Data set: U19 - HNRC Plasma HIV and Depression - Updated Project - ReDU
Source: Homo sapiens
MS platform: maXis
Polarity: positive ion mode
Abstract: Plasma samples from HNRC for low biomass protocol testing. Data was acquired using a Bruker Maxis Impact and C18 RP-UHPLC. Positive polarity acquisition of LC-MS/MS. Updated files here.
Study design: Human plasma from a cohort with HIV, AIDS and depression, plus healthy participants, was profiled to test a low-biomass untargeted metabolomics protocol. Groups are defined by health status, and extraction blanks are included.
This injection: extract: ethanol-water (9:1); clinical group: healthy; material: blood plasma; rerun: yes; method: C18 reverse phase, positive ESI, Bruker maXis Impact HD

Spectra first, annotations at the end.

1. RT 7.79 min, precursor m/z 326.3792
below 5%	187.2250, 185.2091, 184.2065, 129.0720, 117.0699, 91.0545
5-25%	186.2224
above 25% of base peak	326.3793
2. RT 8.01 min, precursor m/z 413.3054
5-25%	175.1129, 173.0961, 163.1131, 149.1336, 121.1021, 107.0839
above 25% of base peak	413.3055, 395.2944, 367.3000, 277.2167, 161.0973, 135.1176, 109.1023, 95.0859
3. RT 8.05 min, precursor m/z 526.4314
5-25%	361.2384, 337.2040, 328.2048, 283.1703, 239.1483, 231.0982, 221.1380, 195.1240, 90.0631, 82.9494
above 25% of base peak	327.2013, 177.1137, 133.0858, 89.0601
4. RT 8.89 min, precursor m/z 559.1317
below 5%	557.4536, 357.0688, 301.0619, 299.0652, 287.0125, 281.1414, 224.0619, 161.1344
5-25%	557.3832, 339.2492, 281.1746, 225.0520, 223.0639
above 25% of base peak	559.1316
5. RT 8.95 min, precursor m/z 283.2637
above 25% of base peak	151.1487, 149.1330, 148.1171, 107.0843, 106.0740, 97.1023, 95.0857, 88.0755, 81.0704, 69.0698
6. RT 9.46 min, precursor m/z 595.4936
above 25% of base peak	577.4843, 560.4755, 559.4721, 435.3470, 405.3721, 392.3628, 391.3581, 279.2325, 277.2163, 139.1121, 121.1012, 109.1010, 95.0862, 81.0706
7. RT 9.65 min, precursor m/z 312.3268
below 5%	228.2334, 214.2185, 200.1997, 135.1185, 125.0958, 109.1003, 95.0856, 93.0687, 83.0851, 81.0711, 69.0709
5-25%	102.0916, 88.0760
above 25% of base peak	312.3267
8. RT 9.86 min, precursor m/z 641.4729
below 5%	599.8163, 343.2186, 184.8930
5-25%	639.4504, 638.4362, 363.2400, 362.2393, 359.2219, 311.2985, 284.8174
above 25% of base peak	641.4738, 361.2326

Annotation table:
1 (326.3792): Ion formula C22H48N+; adduct and structure open. Likely class: Organonitrogen compounds.
2 (413.3054): Likely formula C27H40O3 ([M+H]+, ion C27H41O3+). Likely class: Steroids and steroid derivatives.
Structure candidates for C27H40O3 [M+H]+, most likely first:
  CC(CCCC(C)C1CCC2C3C=CC4=CC(=O)CCC4(C)C3CCC12C)C(=O)O (in silico): 0.15
  COC(=O)CCCCC(C)C1CCC2C3C=CC4=CC(=O)CCC4(C)C3CCC12C: 0.04
  something else: 0.81
3 (526.4314): Likely formula C27H56O8 ([M+NH4]+, ion C27H60NO8+).
Structure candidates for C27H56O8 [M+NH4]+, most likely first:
  CCCCCCCCCCCCCOCCOCCOCCOCCOCCOCCOCCO: 0.19
  CCCCCCCCCCCC(C)OCCOCCOCCOCCOCCOCCOCCO (in silico): 0.10
  something else: 0.71
4 (559.1317): Not annotated.
5 (283.2637): Ion formula C18H35O2+; adduct and structure open.
6 (595.4936): Assigned ions: 559.4721 C36H63O4+, 391.3581 C26H47O2+, 279.2325 C18H31O2+, 139.1121 C9H15O+, 121.1012 C9H13+, 95.0862 C7H11+. Likely formula C36H66O6 ([M+H]+, ion C36H67O6+).
7 (312.3268): Likely formula C20H41NO ([M+H]+, ion C20H42NO+).
Structure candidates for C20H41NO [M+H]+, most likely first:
  Icosanamide, CCCCCCCCCCCCCCCCCCCC(N)=O: 0.28
  something else: 0.72
8 (641.4729): Not annotated.
